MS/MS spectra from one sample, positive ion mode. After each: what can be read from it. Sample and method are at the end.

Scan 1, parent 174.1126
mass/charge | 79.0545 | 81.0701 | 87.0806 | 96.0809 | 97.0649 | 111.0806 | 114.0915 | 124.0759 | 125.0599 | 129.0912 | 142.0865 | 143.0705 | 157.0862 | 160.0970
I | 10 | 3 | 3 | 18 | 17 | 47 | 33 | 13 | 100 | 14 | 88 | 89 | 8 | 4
ion | C6H7+ (loss of C2H9NO3) | - | - | C6H10N+ (loss of C2H6O3) | C6H9O+ (loss of C2H7NO2) | C7H11O+ (loss of CH5NO2) | C6H12NO+ (loss of C2H4O2) | C7H10NO+ (loss of CH6O2) | C7H9O2+ (loss of CH7NO) | C7H13O2+ (loss of CH3NO) | C7H12NO2+ (loss of CH4O) | C7H11O3+ (loss of CH5N) | C8H13O3+ (loss of NH3) | C7H14NO3+ (loss of CH2)
Best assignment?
C8H16NO3+; most likely C8H15NO3 as [M+H]+. No structure assigned. Eluted at 221 s.

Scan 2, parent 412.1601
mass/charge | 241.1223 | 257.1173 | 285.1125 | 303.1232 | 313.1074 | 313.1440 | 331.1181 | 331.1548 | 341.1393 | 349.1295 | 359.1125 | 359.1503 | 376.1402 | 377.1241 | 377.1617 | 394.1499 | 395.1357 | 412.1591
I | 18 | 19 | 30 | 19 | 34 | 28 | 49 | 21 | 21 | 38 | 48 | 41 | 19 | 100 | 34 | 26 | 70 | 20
ion | C16H17O2+ (loss of C3H9NO7) | C16H17O3+ (loss of C3H9NO6) | C17H17O4+ (loss of C2H9NO5) | C17H19O5+ (loss of C2H7NO4) | C18H17O5+ (loss of CH9NO4) | - | C18H19O6+ (loss of CH7NO3) | - | - | C18H21O7+ (loss of CH5NO2) | C19H19O7+ (loss of 2 H2O + NH3) | - | C19H22NO7+ (loss of 2 H2O) | C19H21O8+ (loss of H2O + NH3) | - | C19H24NO8+ (loss of H2O) | - | precursor
Identity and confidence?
The ion is C19H26NO9+. Eluted at 222 s.

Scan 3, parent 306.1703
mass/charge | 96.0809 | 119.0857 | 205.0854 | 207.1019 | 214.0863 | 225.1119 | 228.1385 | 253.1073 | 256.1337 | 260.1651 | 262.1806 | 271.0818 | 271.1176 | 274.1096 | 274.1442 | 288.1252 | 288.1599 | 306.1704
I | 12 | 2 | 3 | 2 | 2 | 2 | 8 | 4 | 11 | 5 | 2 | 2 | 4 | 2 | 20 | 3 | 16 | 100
ion | C6H10N+ | C9H11+ (loss of C8H13NO4) | C12H13O3+ (loss of C5H11NO) | C12H15O3+ (loss of C5H9NO) | - | C12H17O4+ (loss of C5H7N) | C15H18NO+ (loss of C2H6O3) | - | C16H18NO2+ (loss of CH6O2) | C16H22NO2+ (loss of CH2O2) | C16H24NO2+ (loss of CO2) | - | - | - | C16H20NO3+ (loss of CH4O) | - | C17H22NO3+ (loss of H2O) | precursor
Best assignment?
C17H24NO4+; most likely C17H23NO4 as [M+H]+. No structure assigned. Eluted at 223 s.

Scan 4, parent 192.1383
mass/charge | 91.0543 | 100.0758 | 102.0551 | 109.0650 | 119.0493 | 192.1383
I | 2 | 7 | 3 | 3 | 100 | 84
ion | - | C5H10NO+ (loss of C7H8) | - | - | C8H7O+ (loss of C4H11N) | precursor
Identity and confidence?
The ion is C12H18NO+. Likely class: Benzene and substituted derivatives. Eluted at 224 s.

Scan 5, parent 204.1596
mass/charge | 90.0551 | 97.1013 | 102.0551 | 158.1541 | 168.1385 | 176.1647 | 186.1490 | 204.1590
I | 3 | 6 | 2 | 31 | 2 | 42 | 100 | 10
ion | - | C7H13+ (loss of C3H9NO3) | - | C9H20NO+ (loss of CH2O2) | - | C9H22NO2+ (loss of CO) | C10H20NO2+ (loss of H2O) | precursor
Best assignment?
C10H22NO3+; most likely C10H21NO3 as [M+H]+. No structure assigned. Eluted at 224 s.

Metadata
Source given for the study: environmental samples
Instrument: Q Exactive
Study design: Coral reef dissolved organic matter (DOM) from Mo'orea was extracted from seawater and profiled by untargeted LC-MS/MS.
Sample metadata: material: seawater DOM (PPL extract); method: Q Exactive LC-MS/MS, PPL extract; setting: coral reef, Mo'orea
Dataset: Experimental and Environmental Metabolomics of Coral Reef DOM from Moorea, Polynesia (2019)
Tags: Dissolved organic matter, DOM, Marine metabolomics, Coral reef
